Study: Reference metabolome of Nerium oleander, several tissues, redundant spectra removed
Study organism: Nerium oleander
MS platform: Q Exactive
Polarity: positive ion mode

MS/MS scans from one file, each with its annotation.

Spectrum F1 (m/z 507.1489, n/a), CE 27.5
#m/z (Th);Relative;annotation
507.1480;0.09;precursor
345.0958;1.00;C18H17O7+
330.0723;0.27;C17H14O7+•
315.0489;0.26;C16H11O7+
312.0618;0.37;C17H12O6+•
287.0549;0.03;C15H11O6+
284.0667;0.04;
240.0773;0.16;
228.0773;0.05;
227.0697;0.04;
225.0538;0.02;C14H9O3+
212.0828;0.04;
197.0592;0.07;
184.0877;0.04;
169.0643;0.07;
135.0435;0.03;
133.0647;0.03;
132.0567;0.03;
ID: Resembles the [M+H]+ spectrum of 3-(beta-D-Glucopyranosyloxy)-1,7-dihydroxy-2,8-dimethoxy-6-methyl-9,10-anthracenedione (COc1c(OC2OC(CO)C(O)C(O)C2O)cc2c(c1O)C(=O)c1c(cc(C)c(O)c1OC)C2=O, m/z 493.1341); the precursor differs by +CH2. Likely C24H26O12, observed as [M+H]+. The link is tentative.

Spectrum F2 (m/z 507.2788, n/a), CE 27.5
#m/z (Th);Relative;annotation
213.1841;0.30;C13H25O2+
195.1737;0.15;C13H23O+
177.1631;1.00;C13H21+
135.1166;0.15;C10H15+
121.1010;0.67;C9H13+
115.0388;0.12;C5H7O3+
109.1013;0.10;C8H13+
107.0856;0.43;C8H11+
99.0805;0.14;C6H11O+
97.0286;0.19;C5H5O2+
95.0857;0.34;C7H11+
93.0700;0.16;C7H9+
87.0443;0.10;C4H7O2+
85.0288;0.23;C4H5O2+
83.0859;0.09;C6H11+
81.0703;0.17;C6H9+
69.0704;0.18;C5H9+
69.0340;0.24;C4H5O+
ID: Ion formula C24H43O11+; adduct and structure open.

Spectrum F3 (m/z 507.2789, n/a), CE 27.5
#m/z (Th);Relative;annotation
213.1842;0.32;C13H25O2+
195.1737;0.18;C13H23O+
177.1632;1.00;C13H21+
135.1163;0.13;C10H15+
121.1010;0.71;C9H13+
109.1012;0.10;C8H13+
107.0856;0.41;C8H11+
99.0805;0.15;C6H11O+
97.0285;0.20;C5H5O2+
95.0857;0.38;C7H11+
93.0701;0.14;C7H9+
85.0288;0.23;C4H5O2+
83.0860;0.11;C6H11+
81.0702;0.17;C6H9+
73.0288;0.15;C3H5O2+
69.0704;0.17;C5H9+
69.0340;0.19;C4H5O+
57.0341;0.09;C3H5O+
ID: Ion formula C24H43O11+; adduct and structure open.
